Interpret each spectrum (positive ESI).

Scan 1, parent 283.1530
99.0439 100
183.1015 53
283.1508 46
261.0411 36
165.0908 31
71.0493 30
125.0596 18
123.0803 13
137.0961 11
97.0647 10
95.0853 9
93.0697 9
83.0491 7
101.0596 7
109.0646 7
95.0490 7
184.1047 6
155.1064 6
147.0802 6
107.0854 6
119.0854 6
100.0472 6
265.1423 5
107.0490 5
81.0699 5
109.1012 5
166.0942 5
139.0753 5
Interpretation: Ion formula C15H23O5+; adduct and structure open. Elutes at 2.7 min.
Fragment ions: m/z 71.0493 C4H7O+; m/z 81.0699 C6H9+; m/z 83.0491 C5H7O+; m/z 93.0697 C7H9+; m/z 95.0490 C6H7O+; m/z 95.0853 C7H11+; m/z 97.0647 C6H9O+; m/z 99.0439 C5H7O2+; m/z 101.0596 C5H9O2+; m/z 107.0490 C7H7O+; m/z 107.0854 C8H11+; m/z 109.0646 C7H9O+; m/z 109.1012 C8H13+; m/z 119.0854 C9H11+; m/z 125.0596 C7H9O2+; m/z 137.0961 C9H13O+; m/z 139.0753 C8H11O2+; m/z 147.0802 C10H11O+; m/z 155.1064 C9H15O2+; m/z 165.0908 C10H13O2+; m/z 183.1015 C10H15O3+; m/z 265.1423 C15H21O4+ (loss of H2O); m/z 283.1508 C15H23O5+ precursor
Structure candidates for C15H22O5 [M+H]+, most likely first: 2,5,8,11,14-Pentadecanepentone, CC(=O)CCC(=O)CCC(=O)CCC(=O)CCC(C)=O (0.13); 4,4-bis(2-oxopropyl)nonane-2,5,8-trione, CC(=O)CCC(=O)C(CC(C)=O)(CC(C)=O)CC(C)=O (0.07); not listed (0.80)

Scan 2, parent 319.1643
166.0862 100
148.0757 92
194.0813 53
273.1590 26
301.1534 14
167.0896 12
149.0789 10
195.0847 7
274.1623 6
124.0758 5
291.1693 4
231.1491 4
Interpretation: Ion C17H23N2O4+, likely [M+H]+ of C17H22N2O4; structure open. Elutes at 2.9 min.
Fragment ions: m/z 124.0758 C7H10NO+; m/z 148.0757 C9H10NO+; m/z 166.0862 C9H12NO2+; m/z 194.0813 C10H12NO3+; m/z 231.1491 C14H19N2O+ (loss of C3H4O3); m/z 273.1590 C16H21N2O2+ (loss of CH2O2); m/z 291.1693 C16H23N2O3+ (loss of CO); m/z 301.1534 C17H21N2O3+ (loss of H2O)

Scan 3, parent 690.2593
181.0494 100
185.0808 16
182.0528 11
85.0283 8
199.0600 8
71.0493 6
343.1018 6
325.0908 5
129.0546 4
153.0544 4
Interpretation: Ion C30H44NO17+, likely [M+NH4]+ of C30H40O17; structure open. Elutes at 2.6 min.
Fragment ions: m/z 71.0493 C4H7O+; m/z 85.0283 C4H5O2+; m/z 129.0546 C6H9O3+; m/z 153.0544 C8H9O3+; m/z 181.0494 C9H9O4+; m/z 185.0808 C9H13O4+; m/z 199.0600 C9H11O5+; m/z 325.0908 C15H17O8+; m/z 343.1018 C15H19O9+
Structure candidates for C30H40O17 [M+NH4]+, most likely first: COc1cc(OC)c(OC2OC(COC(=O)c3cc(OC)c(OC4OC(C)C(O)C(O)C4O)c(OC)c3)C(O)C(O)C2O)c(OC)c1 (in silico) (0.07); COc1cc(OC2OC(COC(=O)c3cc(OC)c(OC4OC(C)C(O)C(O)C4O)c(OC)c3)C(O)C(O)C2O)cc(OC)c1OC (in silico) (0.06); not listed (0.87)

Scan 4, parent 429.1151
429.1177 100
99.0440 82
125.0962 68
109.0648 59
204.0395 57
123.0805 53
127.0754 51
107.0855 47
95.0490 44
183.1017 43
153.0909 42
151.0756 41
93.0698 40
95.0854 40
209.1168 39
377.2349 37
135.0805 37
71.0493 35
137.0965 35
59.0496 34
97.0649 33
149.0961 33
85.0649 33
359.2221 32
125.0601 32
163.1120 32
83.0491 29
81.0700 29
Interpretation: Ion C20H22NaO9+, likely [M+Na]+ of C20H22O9; structure open. Elutes at 3.0 min.
Fragment ions: m/z 59.0496 C3H7O+; m/z 71.0493 C4H7O+; m/z 81.0700 C6H9+; m/z 83.0491 C5H7O+; m/z 85.0649 C5H9O+; m/z 93.0698 C7H9+; m/z 95.0490 C6H7O+; m/z 95.0854 C7H11+; m/z 97.0649 C6H9O+; m/z 99.0440 C5H7O2+; m/z 107.0855 C8H11+; m/z 109.0648 C7H9O+; m/z 125.0601 C7H9O2+; m/z 127.0754 C7H11O2+; m/z 137.0965 C9H13O+; m/z 151.0756 C9H11O2+; m/z 163.1120 C11H15O+; m/z 183.1017 C10H15O3+; m/z 204.0395 C9H9NaO4+•; m/z 209.1168 C12H17O3+; m/z 429.1177 C20H22NaO9+ precursor
Structure candidates for C20H22O9 [M+Na]+, most likely first: COc1cc(C(=O)C(CO)Oc2c(OC)cc(C=O)cc2OC)cc(OC)c1O (in silico) (0.13); not listed (0.87)

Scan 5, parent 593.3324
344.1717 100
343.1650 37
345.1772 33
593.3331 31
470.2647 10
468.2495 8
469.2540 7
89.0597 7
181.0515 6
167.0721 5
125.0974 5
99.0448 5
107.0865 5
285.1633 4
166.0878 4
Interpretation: Ion C33H45N4O6+, likely [M+H]+ of C33H44N4O6; structure open. Likely class: Tetrapyrroles and derivatives. Elutes at 3.2 min.
Fragment ions: m/z 99.0448 C5H7O2+; m/z 107.0865 C8H11+; m/z 285.1633 C22H21+; m/z 343.1650 C19H23N2O4+; m/z 344.1717 C19H24N2O4+•; m/z 470.2647 C26H36N3O5+; m/z 593.3331 C33H45N4O6+ precursor
Structure candidates for C33H44N4O6 [M+H]+, most likely first: Urobilinogen, CCC1=C(C)C(Cc2[nH]c(Cc3[nH]c(CC4NC(=O)C(C)=C4CC)c(C)c3CCC(=O)O)c(CCC(=O)O)c2C)NC1=O (0.49); CCC=C(C)C(CC1=NC(=Cc2[nH]c(CC3NC(=O)C(C)=C3CC)c(C)c2CCC(=O)O)C(CCC(=O)O)=C1C)NC=O (0.04); not listed (0.47)

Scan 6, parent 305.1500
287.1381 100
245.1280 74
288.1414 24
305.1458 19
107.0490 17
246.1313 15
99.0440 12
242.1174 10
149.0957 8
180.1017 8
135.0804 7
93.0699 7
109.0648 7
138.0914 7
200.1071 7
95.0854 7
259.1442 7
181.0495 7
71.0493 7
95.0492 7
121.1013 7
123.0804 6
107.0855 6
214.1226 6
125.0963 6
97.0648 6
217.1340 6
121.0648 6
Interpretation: Ion C16H21N2O4+, likely [M+H]+ of C16H20N2O4; structure open. Elutes at 2.8 min.
Fragment ions: m/z 71.0493 C4H7O+; m/z 93.0699 C7H9+; m/z 95.0492 C6H7O+; m/z 95.0854 C7H11+; m/z 97.0648 C6H9O+; m/z 99.0440 C5H7O2+; m/z 107.0490 C7H7O+; m/z 107.0855 C8H11+; m/z 109.0648 C7H9O+; m/z 121.0648 C8H9O+; m/z 138.0914 C8H12NO+; m/z 180.1017 C10H14NO2+; m/z 181.0495 C9H9O4+; m/z 200.1071 C13H14NO+; m/z 214.1226 C14H16NO+ (loss of C2H5NO3); m/z 217.1340 C13H17N2O+ (loss of C3H4O3); m/z 242.1174 C15H16NO2+ (loss of CH5NO2); m/z 245.1280 C14H17N2O2+ (loss of C2H4O2); m/z 259.1442 C15H19N2O2+ (loss of CH2O2); m/z 287.1381 C16H19N2O3+ (loss of H2O); m/z 305.1458 C16H21N2O4+ precursor
Structure candidates for C16H20N2O4 [M+H]+, most likely first: CCC1=C(C=C2NC(=O)C(CCC(=O)O)=C2C)NC(=O)C1C (0.08); CCC1C(=O)NC(C=C2NC(=O)C(CCC(=O)O)=C2C)=C1C (0.08); not listed (0.84)

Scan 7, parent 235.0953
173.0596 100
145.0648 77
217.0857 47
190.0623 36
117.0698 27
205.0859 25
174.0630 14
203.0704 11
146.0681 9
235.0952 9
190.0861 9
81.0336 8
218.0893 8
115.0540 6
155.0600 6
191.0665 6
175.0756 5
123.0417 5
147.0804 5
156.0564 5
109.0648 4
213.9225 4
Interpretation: Ion formula C13H15O4+; adduct and structure open. Elutes at 2.6 min.
Fragment ions: m/z 81.0336 C5H5O+; m/z 109.0648 C7H9O+; m/z 115.0540 C9H7+; m/z 117.0698 C9H9+; m/z 145.0648 C10H9O+ (loss of C3H6O3); m/z 147.0804 C10H11O+ (loss of C3H4O3); m/z 173.0596 C11H9O2+ (loss of C2H6O2); m/z 175.0756 C11H11O2+ (loss of C2H4O2); m/z 190.0623 C11H10O3+•; m/z 203.0704 C12H11O3+ (loss of CH4O); m/z 205.0859 C12H13O3+ (loss of CH2O); m/z 217.0857 C13H13O3+ (loss of H2O); m/z 235.0952 C13H15O4+ precursor

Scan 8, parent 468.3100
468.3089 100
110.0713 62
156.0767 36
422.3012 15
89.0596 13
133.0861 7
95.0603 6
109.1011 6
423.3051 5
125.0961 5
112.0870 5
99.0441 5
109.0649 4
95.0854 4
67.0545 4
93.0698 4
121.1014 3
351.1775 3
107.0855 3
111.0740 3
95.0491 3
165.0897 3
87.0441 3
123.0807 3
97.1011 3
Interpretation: Ion C24H42N3O6+, likely [M+H]+ of C24H41N3O6; structure open. Elutes at 3.1 min.
Fragment ions: m/z 67.0545 C5H7+; m/z 87.0441 C4H7O2+; m/z 93.0698 C7H9+; m/z 95.0491 C6H7O+; m/z 95.0603 C5H7N2+; m/z 95.0854 C7H11+; m/z 97.1011 C7H13+; m/z 99.0441 C5H7O2+; m/z 107.0855 C8H11+; m/z 109.0649 C7H9O+; m/z 109.1011 C8H13+; m/z 110.0713 C5H8N3+; m/z 112.0870 C5H10N3+; m/z 156.0767 C6H10N3O2+; m/z 351.1775 C19H27O6+; m/z 422.3012 C23H40N3O4+ (loss of CH2O2); m/z 468.3089 C24H42N3O6+ precursor

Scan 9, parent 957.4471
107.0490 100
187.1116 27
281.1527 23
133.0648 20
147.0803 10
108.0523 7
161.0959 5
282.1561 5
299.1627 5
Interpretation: Ion formula C50H69O18+; adduct and structure open. Elutes at 2.7 min.
Fragment ions: m/z 107.0490 C7H7O+; m/z 133.0648 C9H9O+; m/z 147.0803 C10H11O+; m/z 161.0959 C11H13O+; m/z 187.1116 C13H15O+; m/z 281.1527 C19H21O2+; m/z 299.1627 C19H23O3+
Structure candidates for C25H34O9 [2M+H]+, most likely first: OCC1OC(OC(CCc2ccc(O)cc2)CC(O)CCc2ccc(O)cc2)C(O)C(O)C1O (0.30); not listed (0.70)

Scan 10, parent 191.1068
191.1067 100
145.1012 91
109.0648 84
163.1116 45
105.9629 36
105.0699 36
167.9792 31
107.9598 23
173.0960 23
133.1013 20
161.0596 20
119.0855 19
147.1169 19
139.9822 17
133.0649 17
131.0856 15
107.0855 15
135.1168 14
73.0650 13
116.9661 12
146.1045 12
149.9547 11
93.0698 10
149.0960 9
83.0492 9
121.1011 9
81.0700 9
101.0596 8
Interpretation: Ion formula C12H15O2+; adduct and structure open. Elutes at 2.9 min.
Fragment ions: m/z 73.0650 C4H9O+; m/z 81.0700 C6H9+; m/z 83.0492 C5H7O+; m/z 93.0698 C7H9+ (loss of C5H6O2); m/z 101.0596 C5H9O2+ (loss of C7H6); m/z 105.0699 C8H9+ (loss of C4H6O2); m/z 107.0855 C8H11+ (loss of C4H4O2); m/z 109.0648 C7H9O+ (loss of C5H6O); m/z 119.0855 C9H11+ (loss of C3H4O2); m/z 131.0856 C10H11+ (loss of C2H4O2); m/z 133.0649 C9H9O+ (loss of C3H6O); m/z 135.1168 C10H15+ (loss of C2O2); m/z 145.1012 C11H13+ (loss of CH2O2); m/z 147.1169 C11H15+ (loss of CO2); m/z 161.0596 C10H9O2+ (loss of C2H6); m/z 163.1116 C11H15O+ (loss of CO); m/z 173.0960 C12H13O+ (loss of H2O); m/z 191.1067 C12H15O2+ precursor

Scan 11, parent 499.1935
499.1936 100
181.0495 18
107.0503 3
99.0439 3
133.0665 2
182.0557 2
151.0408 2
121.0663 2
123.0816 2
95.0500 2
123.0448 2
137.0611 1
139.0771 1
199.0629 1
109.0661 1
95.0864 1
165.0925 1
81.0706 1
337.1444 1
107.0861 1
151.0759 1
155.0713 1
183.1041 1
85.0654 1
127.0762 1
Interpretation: Ion C25H32NaO9+, likely [M+Na]+ of C25H32O9; structure open. This ion alone may not settle the call. Elutes at 2.8 min.
Fragment ions: m/z 81.0706 C6H9+; m/z 85.0654 C5H9O+; m/z 95.0500 C6H7O+; m/z 95.0864 C7H11+; m/z 99.0439 C5H7O2+; m/z 107.0503 C7H7O+; m/z 107.0861 C8H11+; m/z 123.0448 C7H7O2+; m/z 127.0762 C7H11O2+; m/z 151.0759 C9H11O2+; m/z 155.0713 C8H11O3+; m/z 181.0495 C9H9O4+; m/z 499.1936 C25H32NaO9+ precursor

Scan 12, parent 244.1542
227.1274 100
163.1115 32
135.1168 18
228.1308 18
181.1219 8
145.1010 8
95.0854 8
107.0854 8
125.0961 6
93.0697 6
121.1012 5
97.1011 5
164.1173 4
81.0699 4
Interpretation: Ion formula C12H22NO4+; adduct and structure open. Elutes at 3.2 min.
Fragment ions: m/z 81.0699 C6H9+; m/z 93.0697 C7H9+; m/z 95.0854 C7H11+; m/z 97.1011 C7H13+; m/z 107.0854 C8H11+; m/z 135.1168 C10H15+; m/z 145.1010 C11H13+ (loss of CH9NO4); m/z 163.1115 C11H15O+ (loss of CH7NO3); m/z 181.1219 C11H17O2+ (loss of CH5NO2); m/z 227.1274 C12H19O4+ (loss of NH3)

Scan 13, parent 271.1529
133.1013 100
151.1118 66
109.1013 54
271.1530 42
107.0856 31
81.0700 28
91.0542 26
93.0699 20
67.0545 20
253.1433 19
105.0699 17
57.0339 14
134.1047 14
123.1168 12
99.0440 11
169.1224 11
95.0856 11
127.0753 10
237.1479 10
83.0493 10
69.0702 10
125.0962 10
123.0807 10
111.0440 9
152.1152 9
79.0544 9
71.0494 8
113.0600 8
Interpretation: Ion formula C14H23O5+; adduct and structure open. Elutes at 3.1 min.
Fragment ions: m/z 57.0339 C3H5O+; m/z 67.0545 C5H7+; m/z 69.0702 C5H9+; m/z 71.0494 C4H7O+; m/z 79.0544 C6H7+; m/z 81.0700 C6H9+; m/z 83.0493 C5H7O+; m/z 91.0542 C7H7+; m/z 93.0699 C7H9+; m/z 95.0856 C7H11+; m/z 99.0440 C5H7O2+; m/z 105.0699 C8H9+; m/z 107.0856 C8H11+; m/z 109.1013 C8H13+; m/z 111.0440 C6H7O2+; m/z 113.0600 C6H9O2+; m/z 123.1168 C9H15+; m/z 127.0753 C7H11O2+; m/z 151.1118 C10H15O+; m/z 169.1224 C10H17O2+; m/z 253.1433 C14H21O4+ (loss of H2O); m/z 271.1530 C14H23O5+ precursor

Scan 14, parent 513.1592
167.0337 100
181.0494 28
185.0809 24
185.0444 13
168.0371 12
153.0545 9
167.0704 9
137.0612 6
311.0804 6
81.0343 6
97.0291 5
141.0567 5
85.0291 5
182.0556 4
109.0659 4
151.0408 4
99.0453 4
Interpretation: Ion C23H29O13+, likely [M+H]+ of C23H28O13; structure open. Elutes at 2.6 min.
Fragment ions: m/z 81.0343 C5H5O+; m/z 85.0291 C4H5O2+; m/z 97.0291 C5H5O2+; m/z 109.0659 C7H9O+; m/z 153.0545 C8H9O3+; m/z 167.0337 C8H7O4+; m/z 167.0704 C9H11O3+; m/z 181.0494 C9H9O4+; m/z 185.0444 C8H9O5+; m/z 185.0809 C9H13O4+

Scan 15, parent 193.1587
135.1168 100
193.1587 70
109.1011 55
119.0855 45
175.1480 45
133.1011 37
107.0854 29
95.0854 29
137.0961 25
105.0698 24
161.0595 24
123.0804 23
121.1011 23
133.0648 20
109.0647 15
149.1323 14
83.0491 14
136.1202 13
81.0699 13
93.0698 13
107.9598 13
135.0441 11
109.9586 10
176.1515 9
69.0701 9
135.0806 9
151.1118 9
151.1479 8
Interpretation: Ion formula C13H21O+; adduct and structure open. Elutes at 2.7 min.
Fragment ions: m/z 69.0701 C5H9+; m/z 81.0699 C6H9+; m/z 83.0491 C5H7O+; m/z 93.0698 C7H9+; m/z 95.0854 C7H11+ (loss of C6H10O); m/z 105.0698 C8H9+ (loss of C5H12O); m/z 107.0854 C8H11+ (loss of C5H10O); m/z 109.0647 C7H9O+ (loss of C6H12); m/z 109.1011 C8H13+ (loss of C5H8O); m/z 119.0855 C9H11+ (loss of C4H10O); m/z 135.1168 C10H15+ (loss of C3H6O); m/z 137.0961 C9H13O+ (loss of C4H8); m/z 149.1323 C11H17+ (loss of C2H4O); m/z 151.1118 C10H15O+ (loss of C3H6); m/z 151.1479 C11H19+ (loss of C2H2O); m/z 175.1480 C13H19+ (loss of H2O); m/z 193.1587 C13H21O+ precursor

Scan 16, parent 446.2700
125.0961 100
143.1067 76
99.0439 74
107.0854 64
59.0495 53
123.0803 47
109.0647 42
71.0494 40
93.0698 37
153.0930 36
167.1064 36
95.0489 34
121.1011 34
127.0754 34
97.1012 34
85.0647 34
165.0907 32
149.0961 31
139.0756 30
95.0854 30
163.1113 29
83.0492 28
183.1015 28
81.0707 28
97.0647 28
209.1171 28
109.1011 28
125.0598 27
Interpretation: Ion C22H40NO8+, likely [M+NH4]+ of C22H36O8; structure open. Elutes at 3.3 min.
Fragment ions: m/z 59.0495 C3H7O+; m/z 71.0494 C4H7O+; m/z 81.0707 C6H9+; m/z 83.0492 C5H7O+; m/z 85.0647 C5H9O+; m/z 93.0698 C7H9+; m/z 95.0489 C6H7O+; m/z 95.0854 C7H11+; m/z 97.0647 C6H9O+; m/z 97.1012 C7H13+; m/z 99.0439 C5H7O2+; m/z 107.0854 C8H11+; m/z 109.0647 C7H9O+; m/z 109.1011 C8H13+; m/z 125.0598 C7H9O2+; m/z 127.0754 C7H11O2+; m/z 139.0756 C8H11O2+; m/z 143.1067 C8H15O2+; m/z 163.1113 C11H15O+; m/z 165.0907 C10H13O2+; m/z 167.1064 C10H15O2+; m/z 183.1015 C10H15O3+; m/z 209.1171 C12H17O3+
Structure candidates for C22H36O8 [M+NH4]+, most likely first: CC1(C)OCC(C2OC(C)(C)OC2C=CC2OC(C)(C)OC2C2COC(C)(C)O2)O1 (0.11); CCOC(=O)CC1OC2CC3OC4COC(C)(C)OC4CCC3OC2(C)CC1(C)O (0.03); not listed (0.86)

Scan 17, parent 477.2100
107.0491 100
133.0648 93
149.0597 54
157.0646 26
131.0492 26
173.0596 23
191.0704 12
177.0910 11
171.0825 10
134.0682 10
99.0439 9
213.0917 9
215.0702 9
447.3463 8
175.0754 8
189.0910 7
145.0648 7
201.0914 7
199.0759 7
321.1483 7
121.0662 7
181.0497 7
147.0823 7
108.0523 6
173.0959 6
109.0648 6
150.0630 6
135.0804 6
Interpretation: Ion formula C25H33O9+; adduct and structure open. Elutes at 2.8 min.
Fragment ions: m/z 99.0439 C5H7O2+; m/z 107.0491 C7H7O+; m/z 109.0648 C7H9O+; m/z 131.0492 C9H7O+; m/z 133.0648 C9H9O+; m/z 145.0648 C10H9O+; m/z 149.0597 C9H9O2+; m/z 157.0646 C11H9O+; m/z 173.0596 C11H9O2+; m/z 173.0959 C12H13O+; m/z 175.0754 C11H11O2+; m/z 177.0910 C11H13O2+; m/z 181.0497 C9H9O4+; m/z 189.0910 C12H13O2+; m/z 191.0704 C11H11O3+; m/z 199.0759 C13H11O2+; m/z 201.0914 C13H13O2+; m/z 213.0917 C14H13O2+; m/z 215.0702 C13H11O3+

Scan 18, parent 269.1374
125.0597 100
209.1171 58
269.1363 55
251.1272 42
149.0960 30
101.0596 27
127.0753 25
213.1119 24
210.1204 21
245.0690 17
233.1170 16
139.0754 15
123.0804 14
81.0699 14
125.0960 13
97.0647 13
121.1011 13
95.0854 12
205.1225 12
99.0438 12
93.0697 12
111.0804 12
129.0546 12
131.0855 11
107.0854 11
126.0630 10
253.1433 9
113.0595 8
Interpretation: Best ion formula, uncertain: C14H21O5+. Elutes at 2.6 min.
Fragment ions: m/z 81.0699 C6H9+; m/z 93.0697 C7H9+; m/z 95.0854 C7H11+; m/z 97.0647 C6H9O+; m/z 99.0438 C5H7O2+; m/z 101.0596 C5H9O2+; m/z 107.0854 C8H11+; m/z 111.0804 C7H11O+; m/z 113.0595 C6H9O2+; m/z 125.0597 C7H9O2+; m/z 127.0753 C7H11O2+; m/z 129.0546 C6H9O3+; m/z 131.0855 C10H11+; m/z 139.0754 C8H11O2+; m/z 205.1225 C13H17O2+ (loss of CH2O2 + H2O); m/z 209.1171 C12H17O3+ (loss of C2H4O2); m/z 213.1119 C11H17O4+ (loss of C3H4O); m/z 233.1170 C14H17O3+ (loss of 2 H2O); m/z 251.1272 C14H19O4+ (loss of H2O); m/z 269.1363 C14H21O5+ precursor

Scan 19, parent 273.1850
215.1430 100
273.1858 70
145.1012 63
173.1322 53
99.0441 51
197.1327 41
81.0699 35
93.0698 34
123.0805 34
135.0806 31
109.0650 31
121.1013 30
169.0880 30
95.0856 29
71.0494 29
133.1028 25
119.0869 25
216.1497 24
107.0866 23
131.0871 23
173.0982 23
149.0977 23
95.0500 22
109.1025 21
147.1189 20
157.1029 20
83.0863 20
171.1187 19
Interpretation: Ion formula C18H25O2+; adduct and structure open. This ion alone may not settle the call. Elutes at 3.2 min.
Fragment ions: m/z 71.0494 C4H7O+; m/z 81.0699 C6H9+; m/z 83.0863 C6H11+; m/z 93.0698 C7H9+; m/z 95.0500 C6H7O+; m/z 95.0856 C7H11+; m/z 99.0441 C5H7O2+; m/z 107.0866 C8H11+; m/z 109.0650 C7H9O+; m/z 145.1012 C11H13+; m/z 173.1322 C13H17+; m/z 197.1327 C15H17+ (loss of C3H8O2); m/z 215.1430 C15H19O+ (loss of C3H6O); m/z 216.1497 C15H20O+•; m/z 273.1858 C18H25O2+ precursor

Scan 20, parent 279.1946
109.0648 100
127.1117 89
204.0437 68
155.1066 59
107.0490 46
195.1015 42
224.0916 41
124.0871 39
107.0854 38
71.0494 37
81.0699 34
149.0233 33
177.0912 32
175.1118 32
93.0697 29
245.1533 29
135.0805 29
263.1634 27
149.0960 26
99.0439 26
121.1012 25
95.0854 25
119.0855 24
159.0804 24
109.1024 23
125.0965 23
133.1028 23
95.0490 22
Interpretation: Ion formula C17H27O3+; adduct and structure open. Elutes at 3.3 min.
Fragment ions: m/z 71.0494 C4H7O+; m/z 81.0699 C6H9+; m/z 93.0697 C7H9+; m/z 95.0490 C6H7O+; m/z 95.0854 C7H11+; m/z 99.0439 C5H7O2+; m/z 107.0490 C7H7O+; m/z 107.0854 C8H11+; m/z 109.0648 C7H9O+; m/z 119.0855 C9H11+; m/z 127.1117 C8H15O+; m/z 155.1066 C9H15O2+; m/z 175.1118 C12H15O+; m/z 177.0912 C11H13O2+; m/z 195.1015 C11H15O3+ (loss of C6H12); m/z 245.1533 C16H21O2+ (loss of CH6O); m/z 263.1634 C16H23O3+ (loss of CH4)

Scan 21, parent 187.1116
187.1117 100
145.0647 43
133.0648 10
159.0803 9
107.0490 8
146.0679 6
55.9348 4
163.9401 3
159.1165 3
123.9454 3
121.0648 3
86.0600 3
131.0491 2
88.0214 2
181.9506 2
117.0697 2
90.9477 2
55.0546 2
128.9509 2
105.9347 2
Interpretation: Ion formula C13H15O+; adduct and structure open. Elutes at 2.7 min.
Fragment ions: m/z 55.0546 C4H7+; m/z 107.0490 C7H7O+ (loss of C6H8); m/z 117.0697 C9H9+ (loss of C4H6O); m/z 121.0648 C8H9O+ (loss of C5H6); m/z 131.0491 C9H7O+ (loss of C4H8); m/z 133.0648 C9H9O+ (loss of C4H6); m/z 145.0647 C10H9O+ (loss of C3H6); m/z 159.0803 C11H11O+ (loss of C2H4); m/z 159.1165 C12H15+ (loss of CO); m/z 187.1117 C13H15O+ precursor

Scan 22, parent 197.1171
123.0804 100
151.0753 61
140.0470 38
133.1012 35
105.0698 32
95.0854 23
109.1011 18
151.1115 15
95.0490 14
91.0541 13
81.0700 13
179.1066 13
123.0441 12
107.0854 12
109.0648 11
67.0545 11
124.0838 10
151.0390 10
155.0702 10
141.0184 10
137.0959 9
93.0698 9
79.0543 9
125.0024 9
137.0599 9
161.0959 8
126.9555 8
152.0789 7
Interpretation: Ion formula C11H17O3+; adduct and structure open. Elutes at 2.6 min.
Fragment ions: m/z 67.0545 C5H7+; m/z 79.0543 C6H7+; m/z 81.0700 C6H9+; m/z 91.0541 C7H7+; m/z 93.0698 C7H9+; m/z 95.0490 C6H7O+; m/z 95.0854 C7H11+; m/z 105.0698 C8H9+ (loss of C3H8O3); m/z 107.0854 C8H11+ (loss of C3H6O3); m/z 109.0648 C7H9O+ (loss of C4H8O2); m/z 109.1011 C8H13+ (loss of C3H4O3); m/z 123.0441 C7H7O2+ (loss of C4H10O); m/z 137.0599 C8H9O2+ (loss of C3H8O); m/z 137.0959 C9H13O+ (loss of C2H4O2); m/z 140.0470 C7H8O3+•; m/z 151.0753 C9H11O2+ (loss of C2H6O); m/z 151.1115 C10H15O+ (loss of CH2O2); m/z 155.0702 C8H11O3+ (loss of C3H6); m/z 161.0959 C11H13O+ (loss of 2 H2O); m/z 179.1066 C11H15O2+ (loss of H2O)

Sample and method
Organism or sample type: Homo sapiens
MS platform: Q Exactive
Preparation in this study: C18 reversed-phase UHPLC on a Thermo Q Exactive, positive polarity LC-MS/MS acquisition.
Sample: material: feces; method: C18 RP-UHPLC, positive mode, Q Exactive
Data set: ONR HumanStudy
Accession: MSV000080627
